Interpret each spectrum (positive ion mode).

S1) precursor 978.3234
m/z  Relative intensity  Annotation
207.0648  999  C11H11O4+
287.0538  199
351.1100  191  C20H17NO5+•
369.1176  946  C17H21O9+
370.1184  359
407.0752  129  C22H15O8+
449.1049  236
450.1049  153  C20H20NO11+
737.2250  250  C26H43NO23+•
759.2111  150  C36H39O18+
Annotation: Ion formula C45H56NO23+; adduct and structure open. Estimated probability 0.92. Elutes at 256 s.

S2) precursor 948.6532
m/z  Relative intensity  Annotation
430.2920  612  C21H40N3O6+
431.2957  388  C30H39O2+
448.3002  545
449.1093  211
449.3112  207  C23H45O8+
466.3184  999  C26H44NO6+
467.3182  471  C30H43O4+
488.3019  362  C28H42NO6+
510.2714  183  C26H40NO9+
932.6250  256  C51H86N3O12+ (loss of CH4)
Annotation: Ion formula C52H90N3O12+; adduct and structure open. Another ion of the same compound would help confirm this. Estimated probability 0.96. Elutes at 298 s.

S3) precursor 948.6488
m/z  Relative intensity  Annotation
412.2799  177  C21H38N3O5+
413.2870  113  C18H41N2O8+
430.2954  183  C26H40NO4+
448.3054  152  C26H42NO5+
466.3133  999
467.3198  202
468.3226  119  C28H42N3O3+
483.3438  140  C26H47N2O6+
484.3355  125
488.2979  221
Annotation: Ion formula C52H90N3O12+; adduct and structure open. Another ion of the same compound would help confirm this. Estimated probability 0.97. Elutes at 300 s.

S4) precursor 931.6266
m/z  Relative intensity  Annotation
337.2537  114  C24H33O+
412.2845  625  C26H38NO3+
413.2875  294
430.2957  999  C26H40NO4+
431.2990  172
448.3057  386  C26H42NO5+
449.3090  201  C33H39N+•
466.3165  965  C26H44NO6+
467.3192  272
468.3205  71
Annotation: Ion formula C52H87N2O12+; adduct and structure open. Estimated probability 1.00. Elutes at 303 s.

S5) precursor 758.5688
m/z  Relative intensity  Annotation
184.0735  999  C5H15NO4P+
185.0755  160
303.2222  71
321.2392  168
338.2938  82
343.2201  66
462.2325  74
755.4496  71
756.4661  75
758.5712  69  precursor
Annotation: PC 34:2, C42H80NO8P, [M+H]+; phosphatidylcholine by its class-specific fragments. Elutes at 474 s.

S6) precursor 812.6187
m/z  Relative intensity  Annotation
184.0724  999  C9H12O4+•
235.0938  69
280.0910  83
297.0927  215
299.1407  63  C15H24O4P+
353.1568  130
441.2927  67
442.3109  65
627.5140  58  C37H72O5P+
810.6099  70
Annotation: Level 3: PC 38:3 | C46H86NO8P | [M+H]+. Elutes at 632 s.

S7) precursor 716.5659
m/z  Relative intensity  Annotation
264.2684  82  C18H34N+
272.2572  84
282.2825  266
518.4891  103
519.4942  66  C38H63+
536.5034  999  C34H66NO3+
537.5076  464
538.5057  76
554.5138  408  C34H68NO4+
555.5162  131
Annotation: Likely formula C40H77NO9 ([M+H]+, ion C40H78NO9+). Estimated probability 0.96. Elutes at 636 s.

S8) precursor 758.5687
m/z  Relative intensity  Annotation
184.0722  999
185.0750  187
441.2985  135  C21H46O7P+
536.4978  84
543.3823  91  C30H56O6P+
554.5071  101
615.4925  131  C39H68O3P+
645.4422  90
756.5420  82
758.5676  217  precursor
Annotation: Level 3: PC 34:2 | C42H80NO8P | [M+H]+. Elutes at 639 s.

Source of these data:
Study organism: Homo sapiens
MS platform: maXis
Food sample: FF12
Material: fermented food
Data set: CF Sputum vs. Food
